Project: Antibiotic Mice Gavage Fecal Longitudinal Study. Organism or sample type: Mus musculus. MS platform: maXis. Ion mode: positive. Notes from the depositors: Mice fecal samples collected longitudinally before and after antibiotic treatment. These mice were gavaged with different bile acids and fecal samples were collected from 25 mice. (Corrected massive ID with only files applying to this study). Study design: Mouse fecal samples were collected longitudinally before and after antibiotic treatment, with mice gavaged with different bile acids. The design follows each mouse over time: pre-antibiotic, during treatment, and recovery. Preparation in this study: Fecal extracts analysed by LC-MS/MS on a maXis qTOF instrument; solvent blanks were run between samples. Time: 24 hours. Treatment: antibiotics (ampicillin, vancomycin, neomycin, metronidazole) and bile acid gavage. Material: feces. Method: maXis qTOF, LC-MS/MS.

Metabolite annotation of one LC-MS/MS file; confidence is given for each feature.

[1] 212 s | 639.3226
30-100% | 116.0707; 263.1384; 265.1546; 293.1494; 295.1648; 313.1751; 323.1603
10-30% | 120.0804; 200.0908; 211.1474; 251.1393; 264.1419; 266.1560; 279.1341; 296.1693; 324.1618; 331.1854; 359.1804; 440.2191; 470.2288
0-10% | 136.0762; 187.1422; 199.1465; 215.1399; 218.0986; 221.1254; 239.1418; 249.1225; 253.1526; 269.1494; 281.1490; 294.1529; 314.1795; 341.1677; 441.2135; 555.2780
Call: C30H47N4O11+; most likely C30H46N4O11 as [M+H]+. No structure assigned. Likely class: Carboxylic acids and derivatives. Estimated probability 0.93.
Peak assignments: 470.2288 C27H34O7+•; 440.2191 C17H34N3O10+; 359.1804 C16H27N2O7+; 341.1677 C16H25N2O6+; 331.1854 C15H27N2O6+; 323.1603 C16H23N2O5+; 313.1751 C15H25N2O5+; 295.1648 C15H23N2O4+; 293.1494 C15H21N2O4+; 281.1490 C14H21N2O4+; 279.1341 C14H19N2O4+; 269.1494 C13H21N2O4+; 265.1546 C14H21N2O3+; 263.1384 C14H19N2O3+; 253.1526 C13H21N2O3+; 251.1393 C13H19N2O3+; 249.1225 C13H17N2O3+; 239.1418 C17H19O+; 211.1474 C16H19+; 200.0908 C9H14NO4+; 199.1465 C15H19+; 187.1422 C9H19N2O2+; 120.0804 C8H10N+; 116.0707 C5H10NO2+
Possible structures for C30H46N4O11 [M+H]+ (probability): CC(C)CC(NC(=O)C(NCC(=O)C(O)C(O)C(O)CO)C(C)O)C(=O)NC(Cc1ccccc1)C(=O)N1CCCC1C(=O)O (in silico), p=0.18; none of these, p=0.82

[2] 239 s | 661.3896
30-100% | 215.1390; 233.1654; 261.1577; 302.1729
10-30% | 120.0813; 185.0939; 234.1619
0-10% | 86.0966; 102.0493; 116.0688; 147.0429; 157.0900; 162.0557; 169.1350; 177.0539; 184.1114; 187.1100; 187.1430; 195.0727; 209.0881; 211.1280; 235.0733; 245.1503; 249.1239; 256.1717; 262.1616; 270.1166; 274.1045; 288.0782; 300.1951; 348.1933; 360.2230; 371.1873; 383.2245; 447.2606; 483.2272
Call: C33H53N6O8+; most likely C33H52N6O8 as [M+H]+. No structure assigned. Likely class: Polypeptides. Estimated probability 0.93.
Peak assignments: 447.2606 C23H35N4O5+; 371.1873 C11H27N6O8+; 360.2230 C15H30N5O5+; 348.1933 C23H26NO2+; 302.1729 C18H24NO3+; 300.1951 C19H26NO2+; 261.1577 C15H21N2O2+; 245.1503 C12H17N6+; 215.1390 C10H19N2O3+; 187.1430 C9H19N2O2+; 187.1100 C13H15O+; 185.0939 C11H11N3+•; 184.1114 C13H14N+; 177.0539 C10H9O3+; 147.0429 C9H7O2+; 86.0966 C5H12N+
Possible structures for C33H52N6O8 [M+H]+ (probability): CC(C)CC(NC(=O)C(N)Cc1ccccc1)C(=O)NC(C(=O)NC(CO)C(=O)N1CCCC1C(=O)NC(C(=O)O)C(C)C)C(C)C (in silico), p=0.09; CCC(C)C(NC(=O)C(N)Cc1ccccc1)C(=O)NC(C(=O)NC(CO)C(=O)N1CCCC1C(=O)NC(C(=O)O)C(C)C)C(C)C (in silico), p=0.05; none of these, p=0.86

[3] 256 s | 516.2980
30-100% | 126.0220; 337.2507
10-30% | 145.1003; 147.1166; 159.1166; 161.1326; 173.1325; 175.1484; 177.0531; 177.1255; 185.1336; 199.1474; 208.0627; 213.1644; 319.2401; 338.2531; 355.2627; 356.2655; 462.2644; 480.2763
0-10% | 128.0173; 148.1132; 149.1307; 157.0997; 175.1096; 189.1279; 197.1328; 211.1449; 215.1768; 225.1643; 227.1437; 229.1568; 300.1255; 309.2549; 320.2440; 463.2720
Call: C26H46NO7S+; most likely C26H45NO7S as [M+H]+. No structure assigned. Likely class: Steroids and steroid derivatives. Estimated probability 0.97.
Peak assignments: 480.2763 C26H42NO5S+; 463.2720 C23H43O7S+; 462.2644 C26H40NO4S+; 337.2507 C24H33O+; 319.2401 C24H31+; 309.2549 C23H33+; 300.1255 C14H22NO4S+; 229.1568 C16H21O+; 208.0627 C7H14NO4S+; 199.1474 C15H19+; 177.1255 C12H17O+; 177.0531 C10H9O3+; 173.1325 C13H17+; 161.1326 C12H17+; 159.1166 C12H15+; 157.0997 C12H13+; 149.1307 C11H17+; 147.1166 C11H15+; 145.1003 C11H13+; 128.0173 CH6NO6+; 126.0220 C2H8NO3S+
Possible structures for C26H45NO7S [M+H]+ (probability): taurohyocholic acid, CC(CCC(=O)NCCS(=O)(=O)O)C1CCC2C3C(O)C(O)C4CC(O)CCC4(C)C3CCC12C, p=0.30; CC(CCC(=O)NCCS(=O)(=O)O)C1CCC2C3(O)CCC4CC(O)CCC4(C)C3CC(O)C12C, p=0.05; CC(CCC(=O)NCCS(=O)(=O)O)C1CCC2C3CC(O)C4CC(O)CCC4(C)C3CC(O)C12C, p=0.03; none of these, p=0.62

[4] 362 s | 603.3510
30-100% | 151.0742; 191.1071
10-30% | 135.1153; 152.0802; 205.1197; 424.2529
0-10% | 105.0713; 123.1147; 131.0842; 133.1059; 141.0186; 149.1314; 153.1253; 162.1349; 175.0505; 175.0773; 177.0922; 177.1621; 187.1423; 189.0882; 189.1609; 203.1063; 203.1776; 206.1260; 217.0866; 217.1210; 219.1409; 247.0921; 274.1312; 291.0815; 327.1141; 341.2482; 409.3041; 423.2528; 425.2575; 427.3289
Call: Composition C34H51O9+; not identified further. This ion alone may not settle the call. Estimated probability 0.92.
Peak assignments: 327.1141 C26H15+; 217.1210 C14H17O2+; 203.1063 C13H15O2+; 151.0742 C9H11O2+; 149.1314 C11H17+; 135.1153 C10H15+

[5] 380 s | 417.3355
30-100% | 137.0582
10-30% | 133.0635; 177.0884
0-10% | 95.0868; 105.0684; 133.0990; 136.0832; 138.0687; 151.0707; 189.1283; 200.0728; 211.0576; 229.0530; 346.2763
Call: Composition C27H45O3+; not identified further. Estimated probability 0.91.
Peak assignments: 137.0582 C8H9O2+; 133.0635 C9H9O+; 105.0684 C8H9+

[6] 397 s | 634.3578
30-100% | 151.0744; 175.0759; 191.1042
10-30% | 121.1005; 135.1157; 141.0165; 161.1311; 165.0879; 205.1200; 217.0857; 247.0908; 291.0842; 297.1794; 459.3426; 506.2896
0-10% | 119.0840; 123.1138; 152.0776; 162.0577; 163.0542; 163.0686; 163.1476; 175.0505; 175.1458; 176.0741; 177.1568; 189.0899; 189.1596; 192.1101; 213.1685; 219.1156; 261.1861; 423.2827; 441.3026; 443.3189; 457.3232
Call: C34H52NO10+; most likely C34H48O10 as [M+NH4]+. No structure assigned. Estimated probability 0.93.
Peak assignments: 506.2896 C31H40NO5+; 459.3426 C29H47O4+; 441.3026 C21H45O9+; 291.0842 C15H15O6+; 219.1156 C17H15+; 217.0857 C13H13O3+; 205.1200 C13H17O2+; 189.0899 C12H13O2+; 163.1476 C12H19+; 163.0542 C13H7+; 161.1311 C12H17+; 151.0744 C9H11O2+; 141.0165 C6H5O4+; 135.1157 C10H15+; 121.1005 C9H13+; 119.0840 C9H11+

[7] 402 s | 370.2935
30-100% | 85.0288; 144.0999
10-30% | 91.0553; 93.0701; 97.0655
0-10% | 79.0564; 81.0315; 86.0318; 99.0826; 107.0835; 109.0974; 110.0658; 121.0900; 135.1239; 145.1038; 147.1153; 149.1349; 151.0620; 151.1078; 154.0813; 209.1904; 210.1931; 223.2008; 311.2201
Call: CAR 14:1, C21H39NO4, [M+H]+; acylcarnitine by its class-specific fragments.
Peak assignments: 311.2201 C18H31O4+; 147.1153 C11H15+; 93.0701 C7H9+; 85.0288 C4H5O2+

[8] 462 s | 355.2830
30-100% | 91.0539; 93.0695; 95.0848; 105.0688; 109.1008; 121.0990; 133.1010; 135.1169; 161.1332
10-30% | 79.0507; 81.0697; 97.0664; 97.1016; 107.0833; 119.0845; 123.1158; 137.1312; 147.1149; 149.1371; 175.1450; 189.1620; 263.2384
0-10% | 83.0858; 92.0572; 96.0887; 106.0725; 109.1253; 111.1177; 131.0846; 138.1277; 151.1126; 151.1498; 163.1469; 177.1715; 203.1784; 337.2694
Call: C21H39O4+; most likely C21H38O4 as [M+H]+. No structure assigned. Likely class: Fatty Acyls. Estimated probability 0.97.
Peak assignments: 189.1620 C14H21+; 163.1469 C12H19+; 137.1312 C10H17+; 135.1169 C10H15+; 133.1010 C10H13+; 131.0846 C10H11+; 123.1158 C9H15+; 119.0845 C9H11+; 109.1008 C8H13+; 105.0688 C8H9+; 97.1016 C7H13+; 95.0848 C7H11+; 93.0695 C7H9+; 91.0539 C7H7+; 83.0858 C6H11+; 81.0697 C6H9+

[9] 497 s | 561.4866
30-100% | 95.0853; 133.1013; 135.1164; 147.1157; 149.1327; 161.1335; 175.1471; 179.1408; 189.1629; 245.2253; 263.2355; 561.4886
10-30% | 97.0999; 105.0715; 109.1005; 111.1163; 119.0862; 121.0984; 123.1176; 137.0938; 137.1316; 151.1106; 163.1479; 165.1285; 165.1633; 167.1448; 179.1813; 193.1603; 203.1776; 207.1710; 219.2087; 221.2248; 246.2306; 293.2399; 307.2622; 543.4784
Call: Composition C36H65O4+; not identified further. Likely class: Fatty Acyls. Estimated probability 1.00.
Peak assignments: 561.4886 C36H65O4+ (precursor); 307.2622 C20H35O2+; 263.2355 C18H31O+; 245.2253 C18H29+; 221.2248 C16H29+; 219.2087 C16H27+; 203.1776 C15H23+; 189.1629 C14H21+; 175.1471 C13H19+; 165.1633 C12H21+; 163.1479 C12H19+; 151.1106 C10H15O+; 149.1327 C11H17+; 147.1157 C11H15+; 137.1316 C10H17+; 135.1164 C10H15+; 133.1013 C10H13+; 111.1163 C8H15+; 109.1005 C8H13+; 97.0999 C7H13+; 95.0853 C7H11+

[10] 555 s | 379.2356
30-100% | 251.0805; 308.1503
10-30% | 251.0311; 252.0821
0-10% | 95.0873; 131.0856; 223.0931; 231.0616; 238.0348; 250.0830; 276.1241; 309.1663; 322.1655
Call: C24H31N2O2+; most likely C24H30N2O2 as [M+H]+. No structure assigned. Likely class: Anthracenes. Estimated probability 0.95.
Peak assignments: 308.1503 C19H20N2O2+•; 251.0805 C15H11N2O2+; 131.0856 C10H11+
Possible structures for C24H30N2O2 [M+H]+ (probability): 1,4-bis(pentylamino)anthracene-9,10-dione, CCCCCNc1ccc(NCCCCC)c2c1C(=O)c1ccccc1C2=O, p=0.51; 1,4-bis(3-methylbutylamino)anthracene-9,10-dione, CC(C)CCNc1ccc(NCCC(C)C)c2c1C(=O)c1ccccc1C2=O, p=0.10; none of these, p=0.39
